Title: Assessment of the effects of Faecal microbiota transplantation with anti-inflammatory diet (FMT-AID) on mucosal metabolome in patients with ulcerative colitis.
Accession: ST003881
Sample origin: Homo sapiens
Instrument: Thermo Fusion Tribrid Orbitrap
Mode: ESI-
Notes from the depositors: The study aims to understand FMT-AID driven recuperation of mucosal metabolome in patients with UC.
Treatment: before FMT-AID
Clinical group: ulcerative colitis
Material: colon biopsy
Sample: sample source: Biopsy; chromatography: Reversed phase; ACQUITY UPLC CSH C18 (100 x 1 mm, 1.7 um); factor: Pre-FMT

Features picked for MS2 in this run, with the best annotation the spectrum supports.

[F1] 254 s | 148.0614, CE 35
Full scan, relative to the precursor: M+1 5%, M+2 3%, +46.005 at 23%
146.1825=16 120.0658=100 [C4H10NO3-] 88.0396=17 [C3H6NO2-] 72.0450=16 [C3H6NO-] 70.0291=71 [C3H4NO-]
Annotation: Composition C5H10NO4-; not identified further.

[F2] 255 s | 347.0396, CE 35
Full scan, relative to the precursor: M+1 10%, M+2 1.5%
347.0383=59 [C10H12N4O8P- precursor] 211.0003=12 [C5H8O7P- (*C1OC(COP(=O)(O)O)C(O)C1O)] 192.9898=3 [C5H6O6P-] 150.9793=6 [C3H4O5P-] 138.9794=3 [C2H4O5P-] 135.0304=28 [C5H3N4O- (*n1cnc2c(=O)[nH]cnc21)] 96.9690=47 [H2O4P- dihydrogen phosphate] 92.0248=2 78.9585=100 [O3P- metaphosphate]
Annotation: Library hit: Inosine-5'-monophosphate; C10H13N4O8P; [M-H]-; n1cn(C2OC(COP(=O)(O)O)C(O)C2O)c2nc[nH]c(=O)c12.

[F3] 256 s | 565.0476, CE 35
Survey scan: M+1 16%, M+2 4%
565.0450=61 [C15H23N2O17P2- precursor] 451.1062=4 384.9830=10 [C9H11N2O11P2-] 323.0270=100 320.9764=6 [C6H11O11P2-] 280.0215=6 [C8H11NO8P-] 272.9554=6 [C5H7O9P2-] 241.0107=11 [C6H10O8P-] 211.0001=10 [C5H8O7P-] 158.9245=10 135.0303=9 111.0193=5 [C4H3N2O2-] 96.9690=29 [H2O4P-] 78.9585=45 [O3P-]
Annotation: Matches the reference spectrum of Uridine diphosphate glucose. Formula C15H24N2O17P2, ion [M-H]-, structure O=c1nc(O)ccn1C1OC(COP(=O)(O)OP(=O)(O)OC2OC(CO)C(O)C(O)C2O)C(O)C1O. Isomers are not excluded. Compound class: Nucleosides, nucleotides, and analogues / Pyrimidine nucleotides.

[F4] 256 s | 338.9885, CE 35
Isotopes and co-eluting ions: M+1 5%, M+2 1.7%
338.9867=18 [C6H13O12P2- precursor] 304.8825=5 275.0899=4 241.0107=23 [C6H10O8P-] 235.0718=4 176.9350=5 158.9242=10 138.9792=6 [C2H4O5P-] 108.1083=4 99.8872=4 96.9690=100 [H2O4P-] 78.9585=48 [O3P-]
Annotation: Composition C6H13O12P2-; not identified further. Likely class: Organooxygen compounds.

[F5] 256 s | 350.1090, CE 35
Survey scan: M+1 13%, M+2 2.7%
267.9284=7 217.8416=6 170.0447=11 [C7H8NO4-] 150.0415=6 110.0352=7 100.1230=5 100.0395=6 [C4H6NO2-] 98.0603=18 [C5H8NO-] 87.0082=100 [C3H3O3-]
Annotation: C13H20NO10-; most likely C13H21NO10 as [M-H]-. No structure assigned.
Ranked candidates for C13H21NO10 [M-H]-: N-Acetyl-9-O-acetylneuraminic acid, CC(=O)NC1C(O)CC(O)(C(=O)O)OC1C(O)C(O)COC(C)=O (47%); 7-O-Acetyl-N-acetylneuraminic acid, CC(=O)NC1C(O)CC(O)(C(=O)O)OC1C(OC(C)=O)C(O)CO (10%); CC(=O)NC(C(O)CC(=O)C(=O)O)C(O)C(O)C(O)COC(C)=O (5%); CC(=O)NC1C(O)CC(O)(C(=O)O)OC1C(O)C(CO)OC(C)=O (4%); CC(=O)NC1C(OC(C)=O)CC(O)(C(=O)O)OC1C(O)C(O)CO (3%); something else (31%)

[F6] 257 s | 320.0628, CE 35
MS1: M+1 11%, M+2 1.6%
302.0504=10 [C11H12NO9-] 284.0399=7 [C11H10NO8-] 240.0502=68 [C10H10NO6-] 216.0503=5 [C8H10NO6-] 196.0605=6 [C9H10NO4-] 172.0606=4 [C7H10NO4-] 146.0451=3 128.0346=39 [C5H6NO3-] 111.0081=12 [C5H3O3-] 110.0240=100 [C5H4NO2-] 86.0241=4
Annotation: C11H14NO10-; most likely C11H15NO10 as [M-H]-. No structure assigned. Likely class: Carboxylic acids and derivatives.
Ranked candidates for C11H15NO10 [M-H]-: O=C(O)CCC(NC(=O)CC(O)(CC(=O)O)C(=O)O)C(=O)O (47%); O=C(O)CCC(NC(=O)C(O)(CC(=O)O)CC(=O)O)C(=O)O (30%); something else (23%)

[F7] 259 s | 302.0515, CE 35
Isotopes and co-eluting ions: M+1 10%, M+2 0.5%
240.0501=17 [C10H10NO6-] 196.0605=4 [C9H10NO4-] 143.9343=2 128.0345=19 [C5H6NO3-] 111.0080=4 110.0240=100 [C5H4NO2-]
Annotation: C11H12NO9-; most likely C11H13NO9 as [M-H]-. No structure assigned. Likely class: Carboxylic acids and derivatives.
Ranked candidates for C11H13NO9 [M-H]-: O=C(O)CCC(C(=O)O)N1C(=O)CC(O)(CC(=O)O)C1=O (12%); O=C(O)C=C(CC(=O)NC(CCC(=O)O)C(=O)O)C(=O)O (in silico) (11%); something else (77%)

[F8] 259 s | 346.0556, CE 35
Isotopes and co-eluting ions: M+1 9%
346.0538=9 [C10H13N5O7P- precursor] 211.0002=100 [C5H8O7P-] 134.0464=31 [C5H4N5-] 120.9689=3 107.0356=2 96.9690=8 [H2O4P-] 78.9585=30 [O3P-]
Annotation: Composition C10H13N5O7P-; not identified further. Likely class: Purine nucleotides.

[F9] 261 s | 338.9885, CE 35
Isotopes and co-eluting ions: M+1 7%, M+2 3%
338.9873=14 [C6H13O12P2- precursor] 241.0107=18 [C6H10O8P-] 176.9349=7 158.9246=7 150.9792=3 138.9790=4 [C2H4O5P-] 96.9690=100 [H2O4P-] 78.9585=43 [O3P-]
Annotation: C6H13O12P2-; most likely C6H14O12P2 as [M-H]-. No structure assigned. Likely class: Organooxygen compounds.
Ranked candidates for C6H14O12P2 [M-H]-: Fosfructose, O=P(O)(O)OCC1OC(O)(COP(=O)(O)O)C(O)C1O (30%); 1,6-di-O-phosphono-fructose, O=C(COP(=O)(O)O)C(O)C(O)C(O)COP(=O)(O)O (14%); Fructose 2,6-bisphosphate, O=P(O)(O)OCC1OC(CO)(OP(=O)(O)O)C(O)C1O (13%); something else (43%)

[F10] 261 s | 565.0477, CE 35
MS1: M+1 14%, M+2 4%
565.0450=67 [C15H23N2O17P2- precursor] 384.9828=8 [C9H11N2O11P2-] 323.0269=100 [C9H12N2O9P-] 323.0048=3 320.9766=5 [C6H11O11P2-] 280.0209=6 [C8H11NO8P-] 272.9563=9 241.0106=15 [C6H10O8P-] 211.0004=10 [C5H8O7P-] 158.9244=13 138.9791=3 [C2H4O5P-] 111.0189=5 [C4H3N2O2-] 96.9690=34 [H2O4P-] 78.9584=53 [O3P-]
Annotation: C15H24N2O17P2, seen as [M-H]-. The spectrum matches Uridine diphosphate glucose, P(=O)(O)(OCC1OC(n2ccc(O)nc2=O)C(O)C1O)OP(=O)(O)OC1OC(CO)C(O)C(O)C1O (MSI level 2). Regioisomers cannot be ruled out by MS2.

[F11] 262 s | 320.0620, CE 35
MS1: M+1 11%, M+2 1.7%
302.0506=3 284.0395=3 240.0502=26 [C10H10NO6-] 216.0500=3 196.0606=3 172.0606=4 [C7H10NO4-] 128.0346=25 [C5H6NO3-] 111.0080=11 [C5H3O3-] 110.0240=100 [C5H4NO2-] 86.0242=5 [C3H4NO2-]
Annotation: C11H14NO10-; most likely C11H15NO10 as [M-H]-. No structure assigned. Likely class: Carboxylic acids and derivatives.
Ranked candidates for C11H15NO10 [M-H]-: O=C(O)CCC(NC(=O)CC(O)(CC(=O)O)C(=O)O)C(=O)O (47%); O=C(O)CCC(NC(=O)C(O)(CC(=O)O)CC(=O)O)C(=O)O (30%); something else (23%)

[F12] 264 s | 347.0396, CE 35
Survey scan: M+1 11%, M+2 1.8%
347.0381=41 [C10H12N4O8P- precursor] 212.0037=3 211.0002=15 [C5H8O7P- (*C1OC(COP(=O)(O)O)C(O)C1O)] 150.9793=5 [C3H4O5P-] 138.9791=2 [C2H4O5P-] 135.0304=28 [C5H3N4O- (*n1cnc2c(=O)[nH]cnc21)] 96.9690=41 [H2O4P- dihydrogen phosphate] 92.0249=4 78.9584=100 [O3P- metaphosphate]
Annotation: Level 2: Inosine-5'-monophosphate | C10H13N4O8P | [M-H]- | O=c1[nH]cnc2c1ncn2C1OC(COP(=O)(O)O)C(O)C1O. Belongs to Nucleosides, nucleotides, and analogues > Purine nucleotides.

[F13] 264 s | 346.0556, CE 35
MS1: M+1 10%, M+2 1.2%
346.0544=10 [C10H13N5O7P- precursor] 278.0508=2 211.0002=100 [C5H8O7P-] 134.0464=31 [C5H4N5-] 120.9688=3 96.9690=9 [H2O4P-] 78.9585=35 [O3P-]
Annotation: Composition C10H13N5O7P-; not identified further. Likely class: Purine nucleotides.

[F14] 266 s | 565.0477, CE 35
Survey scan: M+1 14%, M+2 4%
565.0453=68 [C15H23N2O17P2- precursor] 384.9827=8 [C9H11N2O11P2-] 323.0270=100 320.9767=6 [C6H11O11P2-] 280.0215=6 [C8H11NO8P-] 272.9556=9 241.0108=14 [C6H10O8P-] 211.0002=11 [C5H8O7P-] 158.9246=12 150.9791=4 [C3H4O5P-] 138.9791=3 [C2H4O5P-] 111.0193=7 [C4H3N2O2-] 96.9690=28 [H2O4P-] 78.9585=46 [O3P-]
Annotation: [M-H]- of Uridine diphosphate glucose (C15H24N2O17P2); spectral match. O=c1nc(O)ccn1C1OC(COP(=O)(O)OP(=O)(O)OC2OC(CO)C(O)C(O)C2O)C(O)C1O No standard was run, so an isomer is possible. Compound class: Nucleosides, nucleotides, and analogues / Pyrimidine nucleotides.

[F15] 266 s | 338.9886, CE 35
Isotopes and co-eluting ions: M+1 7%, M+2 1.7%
338.9863=15 [C6H13O12P2- precursor] 296.0049=3 241.0107=14 [C6H10O8P-] 176.9349=3 174.9436=3 158.9244=9 138.9790=4 [C2H4O5P-] 96.9690=100 [H2O4P-] 78.9585=56 [O3P-] 75.9859=2 75.9270=2 72.0461=2
Annotation: C6H13O12P2-; most likely C6H14O12P2 as [M-H]-. No structure assigned. Likely class: Organooxygen compounds.
Ranked candidates for C6H14O12P2 [M-H]-: Fosfructose, O=P(O)(O)OCC1OC(O)(COP(=O)(O)O)C(O)C1O (30%); 1,6-di-O-phosphono-fructose, O=C(COP(=O)(O)O)C(O)C(O)C(O)COP(=O)(O)O (14%); Fructose 2,6-bisphosphate, O=P(O)(O)OCC1OC(CO)(OP(=O)(O)O)C(O)C1O (13%); something else (43%)

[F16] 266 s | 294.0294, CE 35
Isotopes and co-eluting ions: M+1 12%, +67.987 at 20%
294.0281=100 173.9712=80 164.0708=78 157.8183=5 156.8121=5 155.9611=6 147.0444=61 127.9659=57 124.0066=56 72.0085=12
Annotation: No annotation.

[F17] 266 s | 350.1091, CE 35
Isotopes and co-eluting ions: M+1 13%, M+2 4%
177.8367=4 170.0445=18 [C7H8NO4-] 127.9025=6 116.9277=4 100.0396=5 [C4H6NO2-] 98.0603=16 [C5H8NO-] 87.0082=100 [C3H3O3-]
Annotation: C13H20NO10-; most likely C13H21NO10 as [M-H]-. No structure assigned.
Ranked candidates for C13H21NO10 [M-H]-: N-Acetyl-9-O-acetylneuraminic acid, CC(=O)NC1C(O)CC(O)(C(=O)O)OC1C(O)C(O)COC(C)=O (47%); 7-O-Acetyl-N-acetylneuraminic acid, CC(=O)NC1C(O)CC(O)(C(=O)O)OC1C(OC(C)=O)C(O)CO (10%); CC(=O)NC(C(O)CC(=O)C(=O)O)C(O)C(O)C(O)COC(C)=O (5%); CC(=O)NC1C(O)CC(O)(C(=O)O)OC1C(O)C(CO)OC(C)=O (4%); CC(=O)NC1C(OC(C)=O)CC(O)(C(=O)O)OC1C(O)C(O)CO (3%); something else (31%)

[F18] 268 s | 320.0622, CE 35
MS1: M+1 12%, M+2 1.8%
302.0498=4 284.0398=3 240.0501=29 [C10H10NO6-] 216.0500=2 196.0605=3 172.0605=3 128.0346=24 [C5H6NO3-] 111.0081=10 [C5H3O3-] 110.0240=100 [C5H4NO2-] 86.0242=5 [C3H4NO2-]
Annotation: C11H14NO10-; most likely C11H15NO10 as [M-H]-. No structure assigned. Likely class: Carboxylic acids and derivatives.
Ranked candidates for C11H15NO10 [M-H]-: O=C(O)CCC(NC(=O)CC(O)(CC(=O)O)C(=O)O)C(=O)O (47%); O=C(O)CCC(NC(=O)C(O)(CC(=O)O)CC(=O)O)C(=O)O (30%); something else (23%)

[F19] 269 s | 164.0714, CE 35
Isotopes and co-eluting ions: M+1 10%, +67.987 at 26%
164.0708=58 [C9H10NO2- precursor] 147.0443=100 [C9H7O2-] 91.0547=4 72.0085=13 [C2H2NO2-]
Annotation: Best structure, with high confidence: Phenylalanine, NC(Cc1ccccc1)C(=O)O (C9H11NO2, [M-H]-). Likely class: Carboxylic acids and derivatives.
Ranked candidates for C9H11NO2 [M-H]-: Phenylalanine, NC(Cc1ccccc1)C(=O)O (97%); something else (3%)

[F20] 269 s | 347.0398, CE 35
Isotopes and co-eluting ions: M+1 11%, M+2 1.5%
347.0381=34 [C10H12N4O8P- precursor] 212.0031=4 211.0004=17 [C5H8O7P- (*C1OC(COP(=O)(O)O)C(O)C1O)] 150.9792=3 [C3H4O5P-] 135.0304=32 [C5H3N4O- (*n1cnc2c(=O)[nH]cnc21)] 134.0462=2 96.9690=41 [H2O4P- dihydrogen phosphate] 92.0246=4 78.9584=100 [O3P- metaphosphate]
Annotation: Neutral formula C10H13N4O8P ([M-H]-); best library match Inosine-5'-monophosphate, SMILES O=c1[nH]cnc2c1ncn2C1OC(COP(=O)(O)O)C(O)C1O.

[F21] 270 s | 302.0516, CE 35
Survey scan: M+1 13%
291.9894=7 259.2822=7 258.1081=8 255.9635=9 240.0507=8 [C10H10NO6-] 195.9605=8 164.9088=9 146.0447=8 [C5H8NO4-] 128.0343=19 [C5H6NO3-] 110.0241=100 [C5H4NO2-] 81.0239=7
Annotation: C11H12NO9-; most likely C11H13NO9 as [M-H]-. No structure assigned. Likely class: Carboxylic acids and derivatives.
Ranked candidates for C11H13NO9 [M-H]-: O=C(O)CCC(C(=O)O)N1C(=O)CC(O)(CC(=O)O)C1=O (12%); O=C(O)C=C(CC(=O)NC(CCC(=O)O)C(=O)O)C(=O)O (in silico) (11%); something else (77%)

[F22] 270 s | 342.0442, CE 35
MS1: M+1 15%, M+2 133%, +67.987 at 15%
342.0424=32 [C11H13NNaO10- precursor] 279.9291=19 249.9622=16 238.0321=67 [C8H9NNaO6-] 233.0894=15 194.0426=85 [C7H9NNaO4-] 168.0266=38 [C5H7NNaO4-] 166.0476=100 [C6H9NNaO3-] 151.0252=41 138.8851=15
Annotation: C11H13NNaO10-; most likely C11H15NO10 as [M+Na-2H]-. No structure assigned. Likely class: Carboxylic acids and derivatives. Another ion of the same compound would help confirm this.

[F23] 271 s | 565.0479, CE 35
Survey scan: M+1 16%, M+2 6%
565.0451=61 [C15H23N2O17P2- precursor] 384.9819=6 [C9H11N2O11P2-] 323.0271=100 320.9766=6 [C6H11O11P2-] 280.0215=5 [C8H11NO8P-] 272.9558=8 241.0108=12 [C6H10O8P-] 211.0005=9 [C5H8O7P-] 158.9245=13 150.9793=3 [C3H4O5P-] 138.9792=2 [C2H4O5P-] 111.0193=6 [C4H3N2O2-] 96.9690=28 [H2O4P-] 78.9585=46 [O3P-]
Annotation: Level 2: Uridine diphosphate glucose | C15H24N2O17P2 | [M-H]- | O=c1nc(O)ccn1C1OC(COP(=O)(O)OP(=O)(O)OC2OC(CO)C(O)C(O)C2O)C(O)C1O Isomers are not excluded. Compound class: Nucleosides, nucleotides, and analogues / Pyrimidine nucleotides.

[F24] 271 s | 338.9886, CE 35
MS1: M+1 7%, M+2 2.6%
338.9868=17 [C6H13O12P2- precursor] 241.0107=16 [C6H10O8P-] 215.7587=3 176.9348=5 158.9242=5 150.9791=5 [C3H4O5P-] 138.9790=4 [C2H4O5P-] 138.0358=2 136.1752=2 122.9201=3 96.9690=100 [H2O4P-] 78.9585=47 [O3P-] 64.0182=3
Annotation: C6H13O12P2-; most likely C6H14O12P2 as [M-H]-. No structure assigned. Likely class: Organooxygen compounds.
Ranked candidates for C6H14O12P2 [M-H]-: Fosfructose, O=P(O)(O)OCC1OC(O)(COP(=O)(O)O)C(O)C1O (30%); 1,6-di-O-phosphono-fructose, O=C(COP(=O)(O)O)C(O)C(O)C(O)COP(=O)(O)O (14%); Fructose 2,6-bisphosphate, O=P(O)(O)OCC1OC(CO)(OP(=O)(O)O)C(O)C1O (13%); something else (43%)

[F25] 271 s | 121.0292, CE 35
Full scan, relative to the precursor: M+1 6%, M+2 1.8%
121.0288=100 [C7H5O2- precursor] 93.0340=4 [C6H5O-] 92.0261=26 [C6H4O-•]
Annotation: C7H5O2-; most likely C7H6O2 as [M-H]-. No structure assigned. Likely class: Organooxygen compounds.
Ranked candidates for C7H6O2 [M-H]-: 4-hydroxybenzaldehyde, O=Cc1ccc(O)cc1 (49%); 3-Hydroxybenzaldehyde, O=Cc1cccc(O)c1 (15%); 5-(hydroxymethylidene)cyclopenta-1,3-diene-1-carbaldehyde, O=CC1=CC=CC1=CO (3%); something else (33%)

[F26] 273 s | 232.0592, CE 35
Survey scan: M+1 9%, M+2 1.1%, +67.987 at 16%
196.2190=3 186.9330=5 164.0708=100 [C9H10NO2-] 157.9305=5 147.0443=44 [C9H7O2- (*C(Cc1ccccc1)C(=O)O)] 142.9435=4 129.9354=8 101.9408=3 98.9535=4 97.9459=3 94.1108=3 72.0085=7 [C2H2NO2-]
Annotation: Best structure, with high confidence: Phenylalanine, NC(Cc1ccccc1)C(=O)O (C9H11NO2, [M-H+HCOONa]-). Likely class: Carboxylic acids and derivatives. Another ion of the same compound would help confirm this.

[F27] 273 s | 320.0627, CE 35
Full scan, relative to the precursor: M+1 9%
302.0505=3 284.0399=3 240.0502=26 [C10H10NO6-] 216.0500=2 196.0603=2 172.0602=4 [C7H10NO4-] 128.0346=23 [C5H6NO3-] 111.0080=9 [C5H3O3-] 110.0240=100 [C5H4NO2-] 86.0240=3
Annotation: C11H14NO10-; most likely C11H15NO10 as [M-H]-. No structure assigned.
Ranked candidates for C11H15NO10 [M-H]-: O=C(O)CCC(NC(=O)CC(O)(CC(=O)O)C(=O)O)C(=O)O (47%); O=C(O)CCC(NC(=O)C(O)(CC(=O)O)CC(=O)O)C(=O)O (30%); something else (23%)

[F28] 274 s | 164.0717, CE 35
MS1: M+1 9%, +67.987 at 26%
164.0709=51 [C9H10NO2- precursor] 147.0443=100 [C9H7O2-] 119.9065=16 115.1210=4 93.9567=4 72.0085=25 [C2H2NO2-] 56.9746=4
Annotation: Best structure, with high confidence: Phenylalanine, NC(Cc1ccccc1)C(=O)O (C9H11NO2, [M-H]-). Likely class: Carboxylic acids and derivatives.
Ranked candidates for C9H11NO2 [M-H]-: Phenylalanine, NC(Cc1ccccc1)C(=O)O (99%); something else (1%)

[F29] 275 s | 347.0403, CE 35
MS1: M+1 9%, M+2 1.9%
347.0382=40 [C10H12N4O8P- precursor] 212.0036=4 211.0003=29 [C5H8O7P- (*C1OC(COP(=O)(O)O)C(O)C1O)] 192.9892=2 150.9792=5 [C3H4O5P-] 138.9794=2 135.0304=30 [C5H3N4O- (*n1cnc2c(=O)[nH]cnc21)] 96.9690=39 [H2O4P- dihydrogen phosphate] 92.0247=4 [C4H2N3-] 78.9585=100 [O3P- metaphosphate]
Annotation: Inosine-5'-monophosphate, C10H13N4O8P, [M-H]-, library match (level 2). SMILES O=c1[nH]cnc2c1ncn2C1OC(COP(=O)(O)O)C(O)C1O

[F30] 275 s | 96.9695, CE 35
79.9568=81 79.8769=3 78.9585=100 [O3P-] 76.9038=3
Annotation: Composition H2O4P-; not identified further. May be an in-source fragment.

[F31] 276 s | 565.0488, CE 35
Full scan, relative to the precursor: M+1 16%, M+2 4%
565.0452=68 [C15H23N2O17P2- precursor] 384.9822=8 [C9H11N2O11P2-] 323.0270=100 320.9769=6 [C6H11O11P2-] 280.0215=5 [C8H11NO8P-] 272.9561=10 241.0107=15 [C6H10O8P-] 211.0002=11 [C5H8O7P-] 158.9244=14 150.9796=4 [C3H4O5P-] 138.9791=3 [C2H4O5P-] 111.0193=6 [C4H3N2O2-] 96.9690=31 [H2O4P-] 78.9585=53 [O3P-]
Annotation: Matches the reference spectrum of Uridine diphosphate glucose. Formula C15H24N2O17P2, ion [M-H]-, structure O=c1nc(O)ccn1C1OC(COP(=O)(O)OP(=O)(O)OC2OC(CO)C(O)C(O)C2O)C(O)C1O. Isomers are not excluded. (Nucleosides, nucleotides, and analogues / Pyrimidine nucleotides)

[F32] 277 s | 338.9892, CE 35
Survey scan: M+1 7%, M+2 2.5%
338.9874=14 [C6H13O12P2- precursor] 305.8413=2 257.7222=2 241.0110=15 [C6H10O8P-] 176.9346=5 158.9244=8 138.9792=4 114.0554=2 110.0848=2 96.9690=100 [H2O4P-] 90.0505=2 78.9585=47 [O3P-] 70.0602=2
Annotation: C6H13O12P2-; most likely C6H14O12P2 as [M-H]-. No structure assigned. Likely class: Organooxygen compounds.
Ranked candidates for C6H14O12P2 [M-H]-: Fosfructose, O=P(O)(O)OCC1OC(O)(COP(=O)(O)O)C(O)C1O (30%); 1,6-di-O-phosphono-fructose, O=C(COP(=O)(O)O)C(O)C(O)C(O)COP(=O)(O)O (14%); Fructose 2,6-bisphosphate, O=P(O)(O)OCC1OC(CO)(OP(=O)(O)O)C(O)C1O (13%); something else (43%)

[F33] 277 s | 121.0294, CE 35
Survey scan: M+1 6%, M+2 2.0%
121.0287=100 [C7H5O2- precursor] 94.9138=3 93.0337=6 [C6H5O-] 92.0261=30 [C6H4O-•]
Annotation: Composition C7H5O2-; not identified further.
Ranked candidates for C7H6O2 [M-H]-: 4-hydroxybenzaldehyde, O=Cc1ccc(O)cc1 (7%); 2-Hydroxybenzaldehyde, O=Cc1ccccc1O (7%); 3-Hydroxybenzaldehyde, O=Cc1cccc(O)c1 (5%); something else (81%)
